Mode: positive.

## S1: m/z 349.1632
[157.100,26] [C12H13+],[171.116,27] [C13H15+],[173.095,27] [C12H13O+],[185.095,23] [C13H13O+],[187.111,26] [C13H15O+]
[201.090,32] [C13H13O2+],[211.110,24] [C15H15O+],[215.105,45] [C14H15O2+],[229.084,37] [C14H13O3+],[229.120,40] [C15H17O2+]
[243.100,43] [C15H15O3+],[243.136,36] [C16H19O2+],[257.116,40] [C16H17O3+ loss of C3H8O3],[257.152,28] [C17H21O2+ loss of C2H4O4],[261.110,29]
[271.095,38] [C16H15O4+ loss of C3H10O2],[271.131,37] [C17H19O3+ loss of C2H6O3],[285.112,26] [C17H17O4+ loss of C2H8O2],[285.147,34] [C18H21O3+ loss of CH2O2 + H2O],[289.106,52] [C16H17O5+ loss of C3H8O]
[289.143,28] [C17H21O4+ loss of C2H4O2],[303.122,43] [C17H19O5+ loss of C2H6O],[303.158,43] [C18H23O4+ loss of CH2O2],[313.141,23] [C19H21O4+ loss of 2 H2O],[317.102,28]
[331.116,39],[331.152,49] [C19H23O5+ loss of H2O],[349.166,100] [C19H25O6+ (precursor)]
Ion formula C19H25O6+; adduct and structure open. Estimated probability 1.00. It comes off at 6.2 min.

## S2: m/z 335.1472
[119.085,20] [C9H11+],[145.100,20] [C11H13+],[157.100,21] [C12H13+],[159.079,20] [C11H11O+],[159.116,20] [C12H15+]
[171.116,19] [C13H15+],[173.095,24] [C12H13O+],[185.095,20] [C13H13O+],[187.074,26] [C12H11O2+],[187.111,23] [C13H15O+]
[201.090,32] [C13H13O2+],[201.126,21] [C14H17O+],[211.111,21] [C15H15O+],[215.105,33] [C14H15O2+],[229.085,22] [C14H13O3+]
[229.120,42] [C15H17O2+],[243.099,29] [C15H15O3+ loss of C3H8O3],[243.136,31] [C16H19O2+ loss of C2H4O4],[257.116,33] [C16H17O3+ loss of C2H6O3],[271.132,36] [C17H19O3+ loss of CH2O2 + H2O]
[275.092,23] [C15H15O5+ loss of C3H8O],[275.127,33] [C16H19O4+ loss of C2H4O2],[289.106,23] [C16H17O5+ loss of C2H6O],[289.142,43] [C17H21O4+ loss of CH2O2],[299.127,21] [C18H19O4+ loss of 2 H2O]
[303.127,26],[317.137,42] [C18H21O5+ loss of H2O],[335.149,100] [C18H23O6+ (precursor)]
Ion formula C18H23O6+; adduct and structure open. Estimated probability 1.00. It comes off at 6.2 min.

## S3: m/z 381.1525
[95.048,28] [C6H7O+],[109.064,25] [C7H9O+],[173.095,32] [C12H13O+],[187.110,26] [C13H15O+],[199.111,25] [C14H15O+]
[201.090,33] [C13H13O2+],[203.106,25] [C13H15O2+],[215.105,40] [C14H15O2+],[229.084,29] [C14H13O3+],[229.121,39] [C15H17O2+]
[243.100,39] [C15H15O3+],[257.115,38] [C16H17O3+],[261.110,34] [C15H17O4+],[271.097,25] [C16H15O4+],[271.128,26]
[275.125,40] [C16H19O4+],[285.110,30] [C17H17O4+ loss of C2H8O4],[289.107,29] [C16H17O5+ loss of C3H8O3],[289.140,28],[303.121,48] [C17H19O5+ loss of C2H6O3]
[317.137,37] [C18H21O5+ loss of CH2O2 + H2O],[321.135,30],[331.116,30] [C18H19O6+ loss of CH6O2],[335.148,37] [C18H23O6+ loss of CH2O2],[345.131,34] [C19H21O6+ loss of 2 H2O]
[349.132,37],[363.143,56] [C19H23O7+ loss of H2O],[381.153,100] [C19H25O8+ (precursor)]
C19H25O8+; most likely C19H24O8 as [M+H]+. No structure assigned. Estimated probability 0.92. It comes off at 6.2 min.

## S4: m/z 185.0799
[55.018,3] [C3H3O+],[97.064,49] [C6H9O+ loss of C3H4O3],[111.043,28] [C6H7O2+ loss of C3H6O2],[125.059,100] [C7H9O2+ loss of C2H4O2],[143.069,8]
[153.054,30] [C8H9O3+ loss of CH4O],[157.085,4]
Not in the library, but it fragments like 2,6-Dimethoxy-4-methylphenol (COc1cc(C)cc(OC)c1O) offset by +15.9949 = +O. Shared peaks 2, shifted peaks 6. Likely C9H12O4, observed as [M+H]+. The scaffold is a hypothesis. It comes off at 6.2 min.

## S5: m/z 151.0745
[67.054,9] [C5H7+ loss of C4H4O2],[81.069,7] [C6H9+ loss of C3H2O2],[91.054,4] [C7H7+ loss of C2H4O2],[93.069,5] [C7H9+ loss of C2H2O2],[95.049,4]
[95.085,33] [C7H11+ loss of C2O2],[105.069,8] [C8H9+ loss of CH2O2],[107.085,4],[109.064,4],[109.101,4]
[123.080,100] [C8H11O+ loss of CO],[141.090,26],[151.074,24] [C9H11O2+ (precursor)]
Ion formula C9H11O2+; adduct and structure open. Estimated probability 1.00. It comes off at 6.2 min.

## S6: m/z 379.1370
[189.090,18] [C12H13O2+],[199.110,17] [C14H15O+],[213.089,23] [C14H13O2+],[215.105,18] [C14H15O2+],[227.106,26] [C15H15O2+]
[229.121,17] [C15H17O2+],[231.099,22] [C14H15O3+],[241.085,18] [C15H13O3+],[241.121,21] [C16H17O2+],[245.115,19] [C15H17O3+]
[255.100,31] [C16H15O3+],[255.137,21] [C17H19O2+],[259.095,23] [C15H15O4+],[269.116,19] [C17H17O3+],[273.111,34] [C16H17O4+]
[273.147,17] [C17H21O3+],[287.127,33] [C17H19O4+ loss of C2H4O4],[301.106,26] [C17H17O5+ loss of C2H6O3],[301.142,23] [C18H21O4+ loss of CH2O4],[315.121,27] [C18H19O5+ loss of CH2O2 + H2O]
[315.157,20],[319.118,27] [C17H19O6+ loss of C2H4O2],[333.132,30] [C18H21O6+ loss of CH2O2],[343.152,22],[347.113,23] [C18H19O7+ loss of CH4O]
[361.126,31] [C19H21O7+ loss of H2O],[361.164,31],[379.136,100] [C19H23O8+ (precursor)]
Ion formula C19H23O8+; adduct and structure open. Estimated probability 0.99. It comes off at 6.2 min.

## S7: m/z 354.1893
[80.049,16] [C5H6N+],[88.039,41] [C3H6NO2+],[94.064,4] [C6H8N+],[95.085,25] [C7H11+],[102.054,7] [C4H8NO2+]
[119.085,5] [C9H11+],[133.100,4] [C10H13+],[140.070,10] [C7H10NO2+],[147.116,3] [C11H15+],[155.105,7] [C9H15O2+]
[157.100,4] [C12H13+],[161.095,6] [C11H13O+],[166.085,8] [C9H12NO2+],[173.095,4] [C12H13O+],[175.111,10] [C12H15O+]
[179.106,3] [C11H15O2+],[202.121,14] [C13H16NO+],[203.106,11] [C13H15O2+],[205.121,8] [C13H17O2+],[206.116,4] [C12H16NO2+]
[207.137,6] [C13H19O2+],[230.117,8],[234.148,13] [C14H20NO2+],[235.132,3] [C14H19O3+],[262.142,17] [C15H20NO3+ loss of C3H8O3]
[294.168,68] [C16H24NO4+ loss of C2H4O2],[322.164,6] [C17H24NO5+ loss of CH4O],[354.189,100] [C18H28NO6+ (precursor)]
C18H28NO6+; most likely C18H27NO6 as [M+H]+. No structure assigned. Estimated probability 0.97. It comes off at 6.2 min.
Ranked candidates for C18H27NO6 [M+H]+: COC(=O)CC1C(C(C)=CC=CC(C)C(=O)OC)CNC1C(=O)OC (in silico): 0.14; none of these: 0.86

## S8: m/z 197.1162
[71.049,21],[79.054,21] [C6H7+],[81.069,32] [C6H9+],[91.054,28] [C7H7+],[93.069,66] [C7H9+]
[95.049,25] [C6H7O+],[95.085,47] [C7H11+],[105.069,27] [C8H9+ loss of C3H8O3],[107.085,61] [C8H11+ loss of C3H6O3],[109.064,52] [C7H9O+ loss of C4H8O2]
[109.101,60] [C8H13+ loss of C3H4O3],[115.038,21],[119.085,40] [C9H11+ loss of C2H6O3],[123.080,67] [C8H11O+ loss of C3H6O2],[133.100,85] [C10H13+ loss of CH2O2 + H2O]
[135.116,76],[137.059,58] [C8H9O2+ loss of C3H8O],[137.095,94] [C9H13O+ loss of C2H4O2],[139.075,18],[151.075,25] [C9H11O2+ loss of C2H6O]
[151.111,69] [C10H15O+ loss of CH2O2],[155.106,92],[161.095,31] [C11H13O+ loss of 2 H2O],[165.054,17],[165.090,94] [C10H13O2+ loss of CH4O]
[169.100,18],[179.106,91] [C11H15O2+ loss of H2O],[197.116,100] [C11H17O3+ (precursor)]
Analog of Methyl jasmonate (CCC=CCC1C(=O)CCC1CC(=O)OC); mass difference -28.0313, -C2H4. 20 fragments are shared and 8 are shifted. Ion C11H17O3+, neutral C11H16O3. The scaffold is a hypothesis. It comes off at 6.2 min.

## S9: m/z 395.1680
[173.095,33] [C12H13O+],[199.111,33] [C14H15O+],[201.090,38] [C13H13O2+],[215.105,41] [C14H15O2+],[229.085,41] [C14H13O3+]
[229.120,35] [C15H17O2+],[243.100,36] [C15H15O3+],[257.115,45] [C16H17O3+],[261.109,34],[271.097,33]
[271.130,40],[275.093,33],[275.122,33],[289.106,46] [C16H17O5+],[289.141,38] [C17H21O4+]
[299.125,47] [C18H19O4+ loss of C2H8O4],[303.122,42] [C17H19O5+ loss of C3H8O3],[317.100,49] [C17H17O6+ loss of C3H10O2],[317.137,54] [C18H21O5+ loss of C2H6O3],[331.152,52] [C19H23O5+ loss of CH2O2 + H2O]
[335.109,33],[349.164,33] [C19H25O6+ loss of CH2O2],[359.146,40] [C20H23O6+ loss of 2 H2O],[363.105,33],[363.146,34]
[377.113,32],[377.161,49] [C20H25O7+ loss of H2O],[395.169,100] [C20H27O8+ (precursor)]
C20H27O8+; most likely C20H26O8 as [M+H]+. No structure assigned. Estimated probability 0.95. It comes off at 6.3 min.

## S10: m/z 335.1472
[145.100,23] [C11H13+],[157.100,23] [C12H13+],[159.079,18] [C11H11O+],[171.116,19] [C13H15+],[173.095,28] [C12H13O+]
[185.095,16] [C13H13O+],[187.074,16] [C12H11O2+],[187.111,23] [C13H15O+],[201.089,30] [C13H13O2+],[201.126,23] [C14H17O+]
[211.111,17] [C15H15O+],[215.105,33] [C14H15O2+],[229.084,21] [C14H13O3+],[229.120,35] [C15H17O2+],[243.099,23]
[243.136,26] [C16H19O2+ loss of C2H4O4],[257.116,29] [C16H17O3+ loss of C2H6O3],[261.109,19],[271.131,36] [C17H19O3+ loss of CH2O2 + H2O],[275.091,18] [C15H15O5+ loss of C3H8O]
[275.127,29] [C16H19O4+ loss of C2H4O2],[289.106,18] [C16H17O5+ loss of C2H6O],[289.142,44] [C17H21O4+ loss of CH2O2],[299.126,16] [C18H19O4+ loss of 2 H2O],[303.126,25]
[317.099,16],[317.139,45] [C18H21O5+ loss of H2O],[335.148,100] [C18H23O6+ (precursor)]
Ion formula C18H23O6+; adduct and structure open. Estimated probability 1.00. It comes off at 6.3 min.

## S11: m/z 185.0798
[55.018,7] [C3H3O+],[55.054,49] [C4H7+],[67.054,10] [C5H7+],[69.033,5] [C4H5O+],[69.070,8] [C5H9+]
[79.054,16] [C6H7+],[81.069,11] [C6H9+],[83.049,4] [C5H7O+],[83.085,32] [C6H11+],[93.069,6] [C7H9+ loss of C2H4O4]
[97.064,49] [C6H9O+ loss of C3H4O3],[97.101,63] [C7H13+ loss of C2O4],[107.085,21] [C8H11+ loss of CH2O4],[111.043,29] [C6H7O2+ loss of C3H6O2],[111.080,3]
[125.059,100] [C7H9O2+ loss of C2H4O2],[125.095,32],[135.080,5],[143.069,7] [C7H11O3+ loss of C2H2O],[153.054,28] [C8H9O3+ loss of CH4O]
[153.090,4],[157.085,4]
C9H13O4+; most likely C9H12O4 as [M+H]+. No structure assigned. Estimated probability 0.84. It comes off at 6.3 min.

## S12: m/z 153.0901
[55.018,19] [C3H3O+ loss of C6H10O],[55.054,10] [C4H7+ loss of C5H6O2],[67.054,9] [C5H7+ loss of C4H6O2],[69.070,4],[79.054,44] [C6H7+ loss of C3H6O2]
[81.069,13] [C6H9+ loss of C3H4O2],[83.049,7] [C5H7O+ loss of C4H6O],[91.054,4],[93.069,18] [C7H9+ loss of C2H4O2],[95.048,4] [C6H7O+ loss of C3H6O]
[97.064,44] [C6H9O+ loss of C3H4O],[97.101,7] [C7H13+ loss of C2O2],[107.048,4],[107.085,47] [C8H11+ loss of CH2O2],[109.064,4]
[111.043,11] [C6H7O2+ loss of C3H6],[111.080,13] [C7H11O+ loss of C2H2O],[121.028,3],[125.059,100] [C7H9O2+ loss of C2H4],[125.095,50] [C8H13O+ loss of CO]
[135.044,4],[135.080,15] [C9H11O+ loss of H2O],[143.069,19],[153.090,37] [C9H13O2+ (precursor)]
Ion formula C9H13O2+; adduct and structure open. Estimated probability 1.00. It comes off at 6.3 min.

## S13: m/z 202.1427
[55.054,9] [C4H7+],[67.054,6] [C5H7+],[69.033,4],[79.054,6] [C6H7+],[81.070,4]
[83.085,16] [C6H11+],[93.069,5] [C7H9+],[97.101,43] [C7H13+],[107.085,31] [C8H11+ loss of C2H9NO3],[124.111,10] [C8H14N+ loss of C2H6O3]
[125.095,63] [C8H13O+ loss of C2H7NO2],[135.080,26] [C9H11O+ loss of CH9NO2],[142.122,19] [C8H16NO+ loss of C2H4O2],[152.106,13] [C9H14NO+ loss of CH6O2],[153.090,24] [C9H13O2+ loss of CH7NO]
[170.117,100] [C9H16NO2+ loss of CH4O]
C10H20NO3+; most likely C10H19NO3 as [M+H]+. No structure assigned. Likely class: Fatty Acyls. Estimated probability 0.99. It comes off at 6.3 min.
Ranked candidates for C10H19NO3 [M+H]+: methyl 9-amino-9-oxononanoate, COC(=O)CCCCCCCC(N)=O: 0.42; 10-amino-10-oxodecanoic acid, NC(=O)CCCCCCCCC(=O)O: 0.03; 8-amino-3,6-dimethyl-8-oxooctanoic acid, CC(CCC(C)CC(=O)O)CC(N)=O: 0.03; none of these: 0.52

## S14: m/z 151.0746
[55.018,4] [C3H3O+ loss of C6H8O],[67.054,12] [C5H7+ loss of C4H4O2],[79.054,5] [C6H7+ loss of C3H4O2],[81.069,11] [C6H9+ loss of C3H2O2],[91.054,6] [C7H7+ loss of C2H4O2]
[93.069,6] [C7H9+ loss of C2H2O2],[95.049,5] [C6H7O+ loss of C3H4O],[95.085,39] [C7H11+ loss of C2O2],[105.069,19] [C8H9+ loss of CH2O2],[107.085,10] [C8H11+ loss of CO2]
[109.064,6] [C7H9O+ loss of C2H2O],[109.101,4],[123.080,100] [C8H11O+ loss of CO],[133.064,7] [C9H9O+ loss of H2O],[133.100,6]
[141.090,6],[151.074,26] [C9H11O2+ (precursor)]
Ion formula C9H11O2+; adduct and structure open. Estimated probability 1.00. It comes off at 6.3 min.

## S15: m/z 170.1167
[55.018,6] [C3H3O+],[55.054,42] [C4H7+],[57.070,14],[58.065,4] [C3H8N+],[67.054,23] [C5H7+]
[69.033,8] [C4H5O+],[69.070,7] [C5H9+],[72.044,4] [C3H6NO+ loss of C6H10O],[79.054,35] [C6H7+ loss of C3H9NO2],[81.069,13] [C6H9+ loss of C3H7NO2]
[83.085,73] [C6H11+ loss of C3H5NO2],[86.059,14] [C4H8NO+ loss of C5H8O],[93.069,19] [C7H9+ loss of C2H7NO2],[97.101,100] [C7H13+ loss of C2H3NO2],[100.075,7]
[100.111,15] [C6H14N+ loss of C3H2O2],[107.085,83] [C8H11+ loss of CH5NO2],[109.101,11],[111.080,4] [C7H11O+ loss of C2H5NO],[117.069,4]
[124.083,4],[124.111,42] [C8H14N+ loss of CH2O2],[125.095,85] [C8H13O+ loss of CH3NO],[135.080,31] [C9H11O+ loss of H2O + NH3],[142.122,31]
[152.106,9],[153.090,16],[170.117,42] [C9H16NO2+ (precursor)]
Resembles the [M+H-H2O]+ spectrum of Azelaic acid (O=C(O)CCCCCCCC(=O)O, m/z 171.1016); the precursor differs by +HN -O. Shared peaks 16, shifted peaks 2. That gives C9H16NO2+. The link is tentative. Possibly an in-source product of S13. It comes off at 6.3 min.

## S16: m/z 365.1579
[157.100,21] [C12H13+],[171.116,21] [C13H15+],[173.095,27] [C12H13O+],[189.089,21] [C12H13O2+],[201.090,24] [C13H13O2+]
[203.105,24] [C13H15O2+],[213.090,27] [C14H13O2+],[217.085,23] [C13H13O3+],[227.106,22] [C15H15O2+],[231.101,25] [C14H15O3+]
[241.121,28] [C16H17O2+],[245.115,29],[259.094,28],[259.132,27] [C16H19O3+],[273.111,28] [C16H17O4+ loss of C3H8O3]
[273.146,25],[287.090,22] [C16H15O5+ loss of C3H10O2],[287.126,38] [C17H19O4+ loss of C2H6O3],[291.122,21] [C16H19O5+ loss of C3H6O2],[301.142,39] [C18H21O4+ loss of CH2O2 + H2O]
[305.100,26] [C16H17O6+ loss of C3H8O],[305.138,28] [C17H21O5+ loss of C2H4O2],[319.115,23] [C17H19O6+ loss of C2H6O],[319.152,43] [C18H23O5+ loss of CH2O2],[329.136,31] [C19H21O5+ loss of 2 H2O]
[333.135,26] [C18H21O6+ loss of CH4O],[347.148,39] [C19H23O6+ loss of H2O],[365.158,100] [C19H25O7+ (precursor)]
C19H25O7+; most likely C19H24O7 as [M+H]+. No structure assigned. Estimated probability 0.95. It comes off at 6.3 min.

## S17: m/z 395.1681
[83.049,28] [C5H7O+],[173.095,32] [C12H13O+],[187.110,30] [C13H15O+],[201.090,39] [C13H13O2+],[215.105,39] [C14H15O2+]
[229.121,36] [C15H17O2+],[239.106,30],[243.100,38] [C15H15O3+],[243.137,30] [C16H19O2+],[257.079,35]
[257.115,47] [C16H17O3+],[271.131,38] [C17H19O3+],[289.106,46] [C16H17O5+],[289.142,33] [C17H21O4+],[299.126,42] [C18H19O4+ loss of C2H8O4]
[303.120,41] [C17H19O5+ loss of C3H8O3],[313.141,29] [C19H21O4+ loss of CH6O4],[317.100,33] [C17H17O6+ loss of C3H10O2],[317.137,52] [C18H21O5+ loss of C2H6O3],[331.152,40] [C19H23O5+ loss of CH2O2 + H2O]
[335.149,39] [C18H23O6+ loss of C2H4O2],[345.131,46] [C19H21O6+ loss of CH6O2],[349.125,33],[359.146,36] [C20H23O6+ loss of 2 H2O],[363.102,29]
[363.149,33],[377.161,52] [C20H25O7+ loss of H2O],[395.170,100] [C20H27O8+ (precursor)]
C20H27O8+; most likely C20H26O8 as [M+H]+. No structure assigned. Estimated probability 0.94. It comes off at 6.4 min.

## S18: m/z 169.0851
[67.054,8] [C5H7+],[71.049,6] [C4H7O+ loss of C5H6O2],[79.054,6] [C6H7+ loss of C3H6O3],[81.069,38] [C6H9+ loss of C3H4O3],[85.064,16] [C5H9O+ loss of C4H4O2]
[91.054,8] [C7H7+ loss of C2H6O3],[93.069,4] [C7H9+ loss of C2H4O3],[95.049,12] [C6H7O+ loss of C3H6O2],[95.085,27] [C7H11+ loss of C2H2O3],[99.080,5] [C6H11O+ loss of C3H2O2]
[105.069,12],[107.085,6] [C8H11+ loss of CH2O3],[109.064,63] [C7H9O+ loss of C2H4O2],[109.101,9],[111.043,4] [C6H7O2+ loss of C3H6O]
[111.080,4] [C7H11O+ loss of C2H2O2],[113.059,67] [C6H9O2+ loss of C3H4O],[123.080,100] [C8H11O+ loss of CH2O2],[123.116,6],[127.075,5]
[133.064,7] [C9H9O+ loss of 2 H2O],[133.100,4],[137.059,11],[141.069,3],[141.090,6]
[151.074,26] [C9H11O2+ loss of H2O],[151.111,6],[169.085,57] [C9H13O3+ (precursor)]
Level 3: related to FA 9:2, with +O -H2 (+13.9793 Da). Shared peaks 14, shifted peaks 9. Formula C9H12O3, [M+H]+. Treat the relationship as a lead only. It comes off at 6.4 min.

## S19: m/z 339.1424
[119.085,36] [C9H11+],[145.100,34] [C11H13+],[159.079,38] [C11H11O+],[161.095,35] [C11H13O+],[173.095,57] [C12H13O+]
[177.090,34] [C11H13O2+],[187.075,34] [C12H11O2+],[187.110,45] [C13H15O+],[189.090,35] [C12H13O2+],[191.105,37] [C12H15O2+]
[201.089,41] [C13H13O2+],[205.084,47] [C12H13O3+],[205.120,36] [C13H17O2+],[215.105,55] [C14H15O2+],[219.100,61] [C13H15O3+]
[229.121,36] [C15H17O2+],[233.080,37] [C13H13O4+],[233.115,69] [C14H17O3+],[243.100,54] [C15H15O3+ loss of C2H8O4],[247.094,47]
[261.111,76] [C15H17O4+ loss of C2H6O3],[275.126,47] [C16H19O4+ loss of CH2O2 + H2O],[279.120,50],[289.105,41] [C16H17O5+ loss of CH6O2],[293.138,35] [C16H21O5+ loss of CH2O2]
[307.117,44] [C16H19O6+ loss of CH4O],[321.131,50] [C17H21O6+ loss of H2O],[339.141,100] [C17H23O7+ (precursor)]
C17H23O7+; most likely C17H22O7 as [M+H]+. No structure assigned. Estimated probability 0.97. It comes off at 6.4 min.

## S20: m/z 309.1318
[109.064,23] [C7H9O+],[119.085,28] [C9H11+],[133.100,28] [C10H13+],[135.080,24] [C9H11O+],[147.079,26] [C10H11O+]
[157.100,25] [C12H13+],[159.116,26] [C12H15+],[161.095,37] [C11H13O+],[171.079,23] [C12H11O+],[173.095,24] [C12H13O+]
[175.075,30] [C11H11O2+],[175.111,30] [C12H15O+],[177.090,22] [C11H13O2+],[185.095,31] [C13H13O+],[189.090,49] [C12H13O2+]
[203.069,27] [C12H11O3+],[203.106,59] [C13H15O2+],[217.085,31] [C13H13O3+ loss of C3H8O3],[217.121,54] [C14H17O2+ loss of C2H4O4],[221.114,23]
[231.100,54] [C14H15O3+ loss of C2H6O3],[245.115,44] [C15H17O3+ loss of CH2O2 + H2O],[249.109,49],[263.127,52] [C15H19O4+ loss of CH2O2],[273.111,24] [C16H17O4+ loss of 2 H2O]
[277.108,22] [C15H17O5+ loss of CH4O],[291.121,48] [C16H19O5+ loss of H2O],[309.132,100] [C16H21O6+ (precursor)]
C16H21O6+; most likely C16H20O6 as [M+H]+. No structure assigned. Estimated probability 0.91. It comes off at 6.4 min.

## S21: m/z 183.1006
[79.054,4] [C6H7+],[81.069,4],[95.085,9] [C7H11+ loss of C3H4O3],[99.043,15],[105.069,11]
[109.064,9] [C7H9O+ loss of C3H6O2],[123.080,100] [C8H11O+ loss of C2H4O2],[133.064,6],[137.095,5] [C9H13O+ loss of CH2O2],[141.090,3] [C8H13O2+ loss of C2H2O]
[151.074,16] [C9H11O2+ loss of CH4O],[165.090,12] [C10H13O2+ loss of H2O],[183.101,25] [C10H15O3+ (precursor)]
Level 3: related to the [M+H-H2O]+ ion of Vanylglycol, COc1cc(C(O)CO)ccc1O, with +CH4 (+16.0313 Da). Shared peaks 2, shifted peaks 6. Ion formula C10H15O3+. Treat the relationship as a lead only. It comes off at 6.4 min.

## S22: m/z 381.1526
[83.049,20] [C5H7O+],[109.064,21] [C7H9O+],[173.095,27] [C12H13O+],[187.111,22] [C13H15O+],[199.110,22] [C14H15O+]
[201.090,28] [C13H13O2+],[203.105,22] [C13H15O2+],[215.105,39] [C14H15O2+],[217.085,20] [C13H13O3+],[229.121,34] [C15H17O2+]
[243.100,36] [C15H15O3+],[247.094,23],[257.115,38] [C16H17O3+],[261.111,25] [C15H17O4+],[271.098,22]
[271.129,25],[275.126,34] [C16H19O4+],[285.111,30] [C17H17O4+ loss of C2H8O4],[289.142,23] [C17H21O4+ loss of C2H4O4],[303.121,39] [C17H19O5+ loss of C2H6O3]
[317.137,36] [C18H21O5+ loss of CH2O2 + H2O],[321.134,22] [C17H21O6+ loss of C2H4O2],[331.116,25] [C18H19O6+ loss of CH6O2],[335.148,35] [C18H23O6+ loss of CH2O2],[345.131,29] [C19H21O6+ loss of 2 H2O]
[349.130,26] [C18H21O7+ loss of CH4O],[363.142,46] [C19H23O7+ loss of H2O],[381.152,100] [C19H25O8+ (precursor)]
C19H25O8+; most likely C19H24O8 as [M+H]+. No structure assigned. Estimated probability 0.92. It comes off at 6.4 min.

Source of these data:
Source given for the study: environmental samples
Method: laboratory 16
Material: algae extract 5% in marine DOM
Extract: PPL solid-phase extraction
Dataset: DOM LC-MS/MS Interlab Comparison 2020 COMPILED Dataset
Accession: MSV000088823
